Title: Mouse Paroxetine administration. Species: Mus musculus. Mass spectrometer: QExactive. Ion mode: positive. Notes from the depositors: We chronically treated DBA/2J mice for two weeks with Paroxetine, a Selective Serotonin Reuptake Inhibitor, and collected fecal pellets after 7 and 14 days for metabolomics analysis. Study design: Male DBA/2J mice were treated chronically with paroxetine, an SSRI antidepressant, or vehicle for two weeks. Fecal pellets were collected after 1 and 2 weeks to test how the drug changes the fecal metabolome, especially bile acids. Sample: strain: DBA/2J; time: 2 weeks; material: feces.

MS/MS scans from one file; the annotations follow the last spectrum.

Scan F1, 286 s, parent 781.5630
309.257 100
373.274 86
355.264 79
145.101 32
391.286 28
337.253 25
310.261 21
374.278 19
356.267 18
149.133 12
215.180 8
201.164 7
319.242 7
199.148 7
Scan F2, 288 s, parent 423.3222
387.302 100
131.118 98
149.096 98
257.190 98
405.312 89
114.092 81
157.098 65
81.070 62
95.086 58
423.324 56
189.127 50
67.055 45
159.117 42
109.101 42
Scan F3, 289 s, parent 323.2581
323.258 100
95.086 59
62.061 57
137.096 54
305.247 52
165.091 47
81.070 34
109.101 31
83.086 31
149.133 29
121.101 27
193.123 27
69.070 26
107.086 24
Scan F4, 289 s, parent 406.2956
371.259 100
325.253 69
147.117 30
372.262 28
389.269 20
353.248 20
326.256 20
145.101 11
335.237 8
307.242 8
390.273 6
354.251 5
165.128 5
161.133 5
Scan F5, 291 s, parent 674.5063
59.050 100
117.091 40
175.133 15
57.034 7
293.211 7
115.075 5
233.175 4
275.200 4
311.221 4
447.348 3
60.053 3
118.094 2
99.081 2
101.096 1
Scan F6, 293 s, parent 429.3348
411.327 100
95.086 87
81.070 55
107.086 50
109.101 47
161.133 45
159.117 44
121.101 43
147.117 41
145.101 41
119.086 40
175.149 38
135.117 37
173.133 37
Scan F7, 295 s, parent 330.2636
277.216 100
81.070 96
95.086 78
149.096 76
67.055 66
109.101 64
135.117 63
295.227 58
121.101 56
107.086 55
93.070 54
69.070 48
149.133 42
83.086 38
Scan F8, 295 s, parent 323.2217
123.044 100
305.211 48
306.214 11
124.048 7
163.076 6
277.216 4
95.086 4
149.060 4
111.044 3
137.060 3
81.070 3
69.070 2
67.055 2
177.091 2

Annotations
F1 (781.5630): The ion is C48H77O8+. Likely class: Steroids and steroid derivatives. Confidence 1.00.
Fragment ions: 145.101 = C11H13+ | 149.133 = C11H17+ | 199.148 = C15H19+ | 201.164 = C15H21+ | 215.180 = C16H23+ | 309.257 = C23H33+ | 319.242 = C24H31+ | 337.253 = C24H33O+ | 355.264 = C24H35O2+ | 373.274 = C24H37O3+ | 391.286 = C24H39O4+
F2 (423.3222): Best ion formula, uncertain: C24H43N2O4+. Another ion of the same compound would help confirm this. Confidence 0.87.
Fragment ions: 67.055 = C5H7+ | 81.070 = C6H9+ | 95.086 = C7H11+ | 109.101 = C8H13+ | 114.092 = C6H12NO+ | 131.118 = C6H15N2O+ | 149.096 = C10H13O+ | 157.098 = C7H13N2O2+ | 159.117 = C12H15+ | 189.127 = C13H17O+ | 387.302 = C24H39N2O2+ loss of 2 H2O | 405.312 = C24H41N2O3+ loss of H2O | 423.324 = precursor
F3 (323.2581): The ion is C20H35O3+. Confidence 1.00.
Fragment ions: 69.070 = C5H9+ | 81.070 = C6H9+ | 83.086 = C6H11+ | 95.086 = C7H11+ | 107.086 = C8H11+ | 109.101 = C8H13+ | 121.101 = C9H13+ | 137.096 = C9H13O+ loss of C11H22O2 | 149.133 = C11H17+ loss of C9H18O3 | 165.091 = C10H13O2+ loss of C10H22O | 193.123 = C12H17O2+ loss of C8H18O | 305.247 = C20H33O2+ loss of H2O | 323.258 = precursor
F4 (406.2956): Likely formula C24H36O4 ([M+NH4]+, ion C24H40NO4+). Likely class: Steroids and steroid derivatives.
Structure candidates for C24H36O4 [M+NH4]+, most likely first: 3,12-Diketocholanic acid, CC(CCC(=O)O)C1CCC2C3CCC4CC(=O)CCC4(C)C3CC(=O)C12C 45% | 3,7-Diketocholanic acid, CC(CCC(=O)O)C1CCC2C3C(=O)CC4CC(=O)CCC4(C)C3CCC12C 7% | not listed 48%
Fragment ions: 145.101 = C11H13+ | 147.117 = C11H15+ | 161.133 = C12H17+ | 165.128 = C11H17O+ | 307.242 = C23H31+ loss of CH9NO4 | 325.253 = C23H33O+ loss of CH7NO3 | 335.237 = C24H31O+ loss of H9NO3 | 353.248 = C24H33O2+ loss of 2 H2O + NH3 | 371.259 = C24H35O3+ loss of H2O + NH3 | 389.269 = C24H37O4+ loss of NH3
F5 (674.5063): PPG (11), CC(O)COC(C)COC(C)COC(C)COC(C)COC(C)COC(C)COC(C)COC(C)COC(C)COC(C)CO; C33H68O12, [M+NH4]+. No standard was run. Likely class: Organooxygen compounds. Confidence 0.94.
Structure candidates for C33H68O12 [M+NH4]+, most likely first: PPG (11), CC(O)COC(C)COC(C)COC(C)COC(C)COC(C)COC(C)COC(C)COC(C)COC(C)COC(C)CO 94% | not listed 6%
Fragment ions: 57.034 = C3H5O+ | 59.050 = C3H7O+ | 115.075 = C6H11O2+ | 117.091 = C6H13O2+ | 175.133 = C9H19O3+ | 233.175 = C12H25O4+ | 275.200 = C18H27O2+ | 293.211 = C18H29O3+
F6 (429.3348): The ion is C28H45O3+.
Fragment ions: 81.070 = C6H9+ | 95.086 = C7H11+ | 107.086 = C8H11+ | 109.101 = C8H13+ | 119.086 = C9H11+ | 121.101 = C9H13+ | 135.117 = C10H15+ | 145.101 = C11H13+ | 147.117 = C11H15+ | 159.117 = C12H15+ | 161.133 = C12H17+ | 173.133 = C13H17+ | 175.149 = C13H19+ | 411.327 = C28H43O2+ loss of H2O
F7 (330.2636): The ion is C18H36NO4+.
Fragment ions: 67.055 = C5H7+ | 69.070 = C5H9+ | 81.070 = C6H9+ | 83.086 = C6H11+ | 93.070 = C7H9+ | 95.086 = C7H11+ | 107.086 = C8H11+ | 109.101 = C8H13+ | 121.101 = C9H13+ | 135.117 = C10H15+ loss of C8H21NO4 | 149.096 = C10H13O+ loss of C8H23NO3 | 149.133 = C11H17+ loss of C7H19NO4 | 277.216 = C18H29O2+ loss of 2 H2O + NH3 | 295.227 = C18H31O3+ loss of H2O + NH3
F8 (323.2217): Likely formula C19H30O4 ([M+H]+, ion C19H31O4+).
Structure candidates for C19H30O4 [M+H]+, most likely first: O=C(O)CCCCCCCCCCCCc1cc(O)cc(O)c1 (in silico) 17% | not listed 83%
Fragment ions: 95.086 = C7H11+ | 123.044 = C7H7O2+ | 149.060 = C9H9O2+ loss of C10H22O2 | 163.076 = C10H11O2+ loss of C9H20O2 | 277.216 = C18H29O2+ loss of CH2O2 | 305.211 = C19H29O3+ loss of H2O
